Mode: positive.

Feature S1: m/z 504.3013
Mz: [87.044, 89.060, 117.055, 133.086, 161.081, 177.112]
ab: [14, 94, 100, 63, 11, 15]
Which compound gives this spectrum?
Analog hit: undecaethylene glycol | OCCOCCOCCOCCOCCOCCOCCOCCOCCOCCOCCO | [M+NH4]+ | delta -16.0313 | -CH4. Likely C21H42O12, observed as [M+NH4]+. The formula is firmer than the structure. Retention 4.9 min.
Fragment ions: 87.044: C4H7O2+; 89.060: C4H9O2+; 117.055: C5H9O3+; 133.086: C6H13O3+; 161.081: C7H13O4+; 177.112: C8H17O4+

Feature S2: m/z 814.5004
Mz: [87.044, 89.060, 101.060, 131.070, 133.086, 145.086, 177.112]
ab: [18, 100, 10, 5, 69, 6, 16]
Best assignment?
C35H76NO19+; most likely C35H72O19 as [M+NH4]+. No structure assigned. Confidence 0.90. Retention 4.9 min.
Fragment ions: 87.044: C4H7O2+; 89.060: C4H9O2+; 101.060: C5H9O2+; 131.070: C6H11O3+; 133.086: C6H13O3+; 145.086: C7H13O3+; 177.112: C8H17O4+
Possible structures for C35H72O19 [M+NH4]+ (probability): OCCOCCOCCOCCOCCOCCOCCOCCOCCOCCOCCOCCOCCOCCOCCOCCOCC(O)CO (in silico): 0.08; OCCOCCOCCOCCOCC(COCCOCCOCCO)(COCCOCCOCCOCCO)COCCOCCOCCOCCO: 0.05; something else: 0.87

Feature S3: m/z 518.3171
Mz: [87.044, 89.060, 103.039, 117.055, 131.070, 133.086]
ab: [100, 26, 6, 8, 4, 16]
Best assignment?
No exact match. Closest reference: undecaethylene glycol, OCCOCCOCCOCCOCCOCCOCCOCCOCCOCCOCCO ([M+NH4]+ 520.3328), shifted by -2.0157 (-H2). Likely C22H44O12, observed as [M+NH4]+. The link is tentative. Retention 5.0 min.
Fragment ions: 87.044: C4H7O2+; 89.060: C4H9O2+; 131.070: C6H11O3+; 133.086: C6H13O3+

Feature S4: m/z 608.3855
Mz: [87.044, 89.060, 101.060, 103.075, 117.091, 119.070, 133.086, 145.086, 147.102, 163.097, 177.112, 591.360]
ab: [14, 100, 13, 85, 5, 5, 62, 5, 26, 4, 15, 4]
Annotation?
C26H58NO14+; most likely C26H54O14 as [M+NH4]+. No structure assigned. Likely class: Glycerolipids. Confidence 1.00. Retention 4.8 min.
Fragment ions: 87.044: C4H7O2+; 89.060: C4H9O2+; 101.060: C5H9O2+; 103.075: C5H11O2+; 117.091: C6H13O2+; 119.070: C5H11O3+; 133.086: C6H13O3+; 145.086: C7H13O3+; 147.102: C7H15O3+; 163.097: C7H15O4+; 177.112: C8H17O4+; 591.360: C26H55O14+ (NH3 lost)
Possible structures for C26H54O14 [M+NH4]+ (probability): HO-PEG13-OH, OCCOCCOCCOCCOCCOCCOCCOCCOCCOCCOCCOCCOCCO: 0.11; COCCOCCOCCOCCOCCOCCOCCOCCOCCOCCOCCOCC(O)CO: 0.08; something else: 0.81

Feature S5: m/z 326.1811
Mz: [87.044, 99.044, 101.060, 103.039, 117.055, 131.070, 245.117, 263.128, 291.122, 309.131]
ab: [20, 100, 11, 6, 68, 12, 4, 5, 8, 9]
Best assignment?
C13H28NO8+; most likely C13H24O8 as [M+NH4]+. No structure assigned. Confidence 0.97. Retention 5.0 min.
Fragment ions: 87.044: C4H7O2+; 99.044: C5H7O2+; 101.060: C5H9O2+; 103.039: C4H7O3+; 117.055: C5H9O3+; 131.070: C6H11O3+ (C7H17NO5 lost)

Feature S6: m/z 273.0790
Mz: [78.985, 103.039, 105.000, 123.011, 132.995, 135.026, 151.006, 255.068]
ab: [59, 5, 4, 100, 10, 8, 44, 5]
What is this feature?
C12H17O5S+; most likely C12H16O5S as [M+H]+. No structure assigned. Confidence 0.95. Retention 4.1 min.
Fragment ions: 78.985: CH3O2S+ (C11H14O3 lost); 103.039: C4H7O3+ (C8H10O2S lost); 105.000: C3H5O2S+ (C9H12O3 lost); 123.011: C3H7O3S+ (C9H10O2 lost); 132.995: C4H5O3S+ (C8H12O2 lost); 135.026: C8H7S+ (C4H10O5 lost); 151.006: C4H7O4S+ (C8H10O lost); 255.068: C12H15O4S+ (H2O lost)

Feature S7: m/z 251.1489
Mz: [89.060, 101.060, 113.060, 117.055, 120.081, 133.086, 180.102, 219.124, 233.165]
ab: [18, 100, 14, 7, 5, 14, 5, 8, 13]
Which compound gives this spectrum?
C11H23O6+; most likely C11H22O6 as [M+H]+. No structure assigned. Likely class: Organooxygen compounds. Confidence 0.91. Retention 3.9 min.
Fragment ions: 89.060: C4H9O2+ (C7H14O4 lost); 101.060: C5H9O2+ (C6H14O4 lost); 113.060: C6H9O2+ (C5H14O4 lost); 117.055: C5H9O3+ (C6H14O3 lost); 133.086: C6H13O3+ (C5H10O3 lost)

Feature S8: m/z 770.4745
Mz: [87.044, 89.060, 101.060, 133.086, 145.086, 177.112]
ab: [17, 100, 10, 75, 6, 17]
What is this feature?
C33H72NO18+; most likely C33H68O18 as [M+NH4]+. No structure assigned. Confidence 0.90. Retention 4.8 min.
Fragment ions: 87.044: C4H7O2+; 89.060: C4H9O2+; 101.060: C5H9O2+; 133.086: C6H13O3+; 145.086: C7H13O3+; 177.112: C8H17O4+
Possible structures for C33H68O18 [M+NH4]+ (probability): OCCOCCOCCOCCOCCOCC(COCCOCCOCCOCCOCCO)OCCOCCOCCOCCOCCO: 0.13; something else: 0.87

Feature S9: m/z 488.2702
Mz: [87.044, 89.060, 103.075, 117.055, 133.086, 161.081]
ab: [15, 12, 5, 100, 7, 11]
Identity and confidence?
C20H42NO12+; most likely C20H38O12 as [M+NH4]+. No structure assigned. Likely class: Carboxylic acids and derivatives. Confidence 0.95. Retention 5.6 min.
Fragment ions: 87.044: C4H7O2+; 89.060: C4H9O2+; 103.075: C5H11O2+; 117.055: C5H9O3+; 133.086: C6H13O3+; 161.081: C7H13O4+
Possible structures for C20H38O12 [M+NH4]+ (probability): O=C(O)CCOCCOCCOCCOCCOCCOCCOCCOCCC(=O)O: 0.30; COC(=O)COCCOCCOCCOCCOCCOCCOCCOCC(=O)OC: 0.30; something else: 0.40

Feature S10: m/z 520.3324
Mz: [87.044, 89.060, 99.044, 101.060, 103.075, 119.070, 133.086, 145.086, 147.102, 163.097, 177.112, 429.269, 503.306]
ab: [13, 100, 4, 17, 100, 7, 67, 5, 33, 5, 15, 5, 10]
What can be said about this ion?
C22H50NO12+; most likely C22H46O12 as [M+NH4]+. No structure assigned. Confidence 0.99. Retention 4.5 min.
Fragment ions: 87.044: C4H7O2+; 89.060: C4H9O2+; 99.044: C5H7O2+; 101.060: C5H9O2+; 103.075: C5H11O2+; 119.070: C5H11O3+; 133.086: C6H13O3+; 145.086: C7H13O3+; 147.102: C7H15O3+; 163.097: C7H15O4+; 177.112: C8H17O4+; 429.269: C19H41O10+ (C3H9NO2 lost); 503.306: C22H47O12+ (NH3 lost)
Possible structures for C22H46O12 [M+NH4]+ (probability): undecaethylene glycol, OCCOCCOCCOCCOCCOCCOCCOCCOCCOCCOCCO: 0.30; COCCOCCOCCOCCOCCOCCOCCOCCOCCOCC(O)CO (in silico): 0.06; something else: 0.64

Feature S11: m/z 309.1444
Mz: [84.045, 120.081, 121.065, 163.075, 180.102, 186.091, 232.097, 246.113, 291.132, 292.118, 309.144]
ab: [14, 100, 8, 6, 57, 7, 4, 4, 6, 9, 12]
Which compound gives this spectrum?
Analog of Glutamylphenylalanine (NC(CCC(=O)NC(Cc1ccccc1)C(=O)O)C(=O)O); mass difference +14.0157, +CH2. Likely C15H20N2O5, observed as [M+H]+. The formula is firmer than the structure. Retention 4.1 min.
Fragment ions: 84.045: C4H6NO+; 120.081: C8H10N+ (C7H11NO5 lost); 121.065: C8H9O+ (C7H12N2O4 lost); 163.075: C10H11O2+ (C5H10N2O3 lost); 180.102: C10H14NO2+ (C5H7NO3 lost); 186.091: C12H12NO+ (C3H9NO4 lost); 232.097: C13H14NO3+ (C2H7NO2 lost); 246.113: C14H16NO3+ (CH5NO2 lost); 292.118: C15H18NO5+ (NH3 lost); 309.144: precursor

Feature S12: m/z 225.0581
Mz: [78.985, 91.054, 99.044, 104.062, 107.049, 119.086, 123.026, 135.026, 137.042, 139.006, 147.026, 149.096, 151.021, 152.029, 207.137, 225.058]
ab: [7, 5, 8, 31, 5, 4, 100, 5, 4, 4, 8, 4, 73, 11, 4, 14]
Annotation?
Ion formula C11H13O3S+; adduct and structure open. Confidence 0.99. Retention 4.4 min.
Fragment ions: 78.985: CH3O2S+ (C10H10O lost); 91.054: C7H7+ (C4H6O3S lost); 99.044: C5H7O2+ (C6H6OS lost); 104.062: C8H8+•; 107.049: C7H7O+ (C4H6O2S lost); 119.086: C9H11+ (C2H2O3S lost); 123.026: C7H7S+ (C4H6O3 lost); 135.026: C8H7S+ (C3H6O3 lost); 137.042: C8H9S+ (C3H4O3 lost); 147.026: C9H7S+ (C2H6O3 lost); 149.096: C10H13O+ (CO2S lost); 151.021: C8H7OS+ (C3H6O2 lost); 152.029: C8H8OS+•; 225.058: precursor

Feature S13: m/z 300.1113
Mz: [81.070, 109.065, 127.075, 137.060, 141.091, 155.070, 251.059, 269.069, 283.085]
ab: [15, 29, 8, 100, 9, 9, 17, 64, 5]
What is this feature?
Formula only (level 4): ion C10H22NO7S+; adduct uncertain. Retention 4.4 min.
Fragment ions: 81.070: C6H9+; 109.065: C7H9O+ (C3H13NO6S lost); 127.075: C7H11O2+ (C3H11NO5S lost); 137.060: C8H9O2+ (C2H13NO5S lost); 141.091: C8H13O2+ (C2H9NO5S lost); 155.070: C8H11O3+ (C2H11NO4S lost); 251.059: C9H15O6S+ (CH7NO lost); 269.069: C9H17O7S+ (CH5N lost); 283.085: C10H19O7S+ (NH3 lost)

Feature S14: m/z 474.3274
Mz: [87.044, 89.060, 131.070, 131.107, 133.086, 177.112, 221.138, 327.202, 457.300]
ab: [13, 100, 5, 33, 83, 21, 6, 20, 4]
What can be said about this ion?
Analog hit: undecaethylene glycol | OCCOCCOCCOCCOCCOCCOCCOCCOCCOCCOCCO | [M+NH4]+ | delta -46.0055 | -CH2O2. That gives C21H44O10 ([M+NH4]+). The formula is firmer than the structure. Retention 5.6 min.
Fragment ions: 87.044: C4H7O2+; 89.060: C4H9O2+; 131.070: C6H11O3+; 131.107: C7H15O2+; 133.086: C6H13O3+; 177.112: C8H17O4+; 221.138: C10H21O5+; 457.300: C21H45O10+ (NH3 lost)

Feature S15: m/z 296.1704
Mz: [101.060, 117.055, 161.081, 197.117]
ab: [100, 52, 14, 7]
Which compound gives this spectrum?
Ion formula C12H26NO7+; adduct and structure open. Confidence 0.94. Retention 5.4 min.
Fragment ions: 101.060: C5H9O2+ (C7H17NO5 lost); 117.055: C5H9O3+ (C7H17NO4 lost); 161.081: C7H13O4+ (C5H13NO3 lost); 197.117: C11H17O3+ (CH9NO4 lost)

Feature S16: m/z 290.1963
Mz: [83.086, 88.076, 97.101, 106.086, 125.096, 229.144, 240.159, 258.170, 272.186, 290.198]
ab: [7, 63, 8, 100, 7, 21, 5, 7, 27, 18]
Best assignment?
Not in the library, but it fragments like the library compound (O=C(CCCCCCCCCO)N(CCO)CCO) offset by +13.9793 = +O -H2. Likely C14H27NO5, observed as [M+H]+. Probably CH2 oxidized to a carbonyl; the site is not known. The scaffold is a hypothesis. Retention 5.5 min.
Fragment ions: 83.086: C6H11+; 88.076: C4H10NO+; 97.101: C7H13+ (C7H15NO5 lost); 106.086: C4H12NO2+ (C10H16O3 lost); 125.096: C8H13O+ (C6H15NO4 lost); 229.144: C12H21O4+ (C2H7NO lost); 272.186: C14H26NO4+ (H2O lost); 290.198: precursor

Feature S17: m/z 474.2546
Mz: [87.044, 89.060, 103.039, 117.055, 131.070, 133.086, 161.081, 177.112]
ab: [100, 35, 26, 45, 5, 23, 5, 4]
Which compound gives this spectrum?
C19H40NO12+; most likely C19H36O12 as [M+NH4]+. No structure assigned. Likely class: Carboxylic acids and derivatives. Confidence 0.93. Retention 4.8 min.
Fragment ions: 87.044: C4H7O2+; 89.060: C4H9O2+; 103.039: C4H7O3+; 117.055: C5H9O3+; 131.070: C6H11O3+; 133.086: C6H13O3+; 161.081: C7H13O4+; 177.112: C8H17O4+
Possible structures for C19H36O12 [M+NH4]+ (probability): COC(=O)COCCOCCOCCOCCOCCOCCOCCOCC(=O)O: 0.46; something else: 0.54

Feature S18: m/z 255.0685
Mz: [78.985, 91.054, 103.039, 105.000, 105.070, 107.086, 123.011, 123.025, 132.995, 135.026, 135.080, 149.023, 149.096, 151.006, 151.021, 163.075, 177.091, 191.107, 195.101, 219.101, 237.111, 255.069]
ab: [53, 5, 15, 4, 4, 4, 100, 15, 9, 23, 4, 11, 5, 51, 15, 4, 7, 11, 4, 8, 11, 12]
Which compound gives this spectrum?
Ion formula C12H15O4S+; adduct and structure open. Another ion of the same compound would help confirm this. Confidence 0.93. Retention 4.1 min.
Fragment ions: 78.985: CH3O2S+ (C11H12O2 lost); 91.054: C7H7+ (C5H8O4S lost); 103.039: C4H7O3+ (C8H8OS lost); 105.000: C3H5O2S+ (C9H10O2 lost); 105.070: C8H9+ (C4H6O4S lost); 107.086: C8H11+ (C4H4O4S lost); 123.011: C3H7O3S+ (C9H8O lost); 132.995: C4H5O3S+ (C8H10O lost); 135.026: C8H7S+ (C4H8O4 lost); 135.080: C9H11O+ (C3H4O3S lost); 149.023: C8H5O3+ (C4H10OS lost); 149.096: C10H13O+ (C2H2O3S lost); 151.006: C4H7O4S+ (C8H8 lost); 151.021: C8H7OS+ (C4H8O3 lost); 163.075: C10H11O2+ (C2H4O2S lost); 177.091: C11H13O2+ (CH2O2S lost); 191.107: C12H15O2+ (O2S lost); 195.101: C11H15O3+ (COS lost); 255.069: precursor

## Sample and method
Source given for the study: environmental samples
MS platform: Q Exactive
Study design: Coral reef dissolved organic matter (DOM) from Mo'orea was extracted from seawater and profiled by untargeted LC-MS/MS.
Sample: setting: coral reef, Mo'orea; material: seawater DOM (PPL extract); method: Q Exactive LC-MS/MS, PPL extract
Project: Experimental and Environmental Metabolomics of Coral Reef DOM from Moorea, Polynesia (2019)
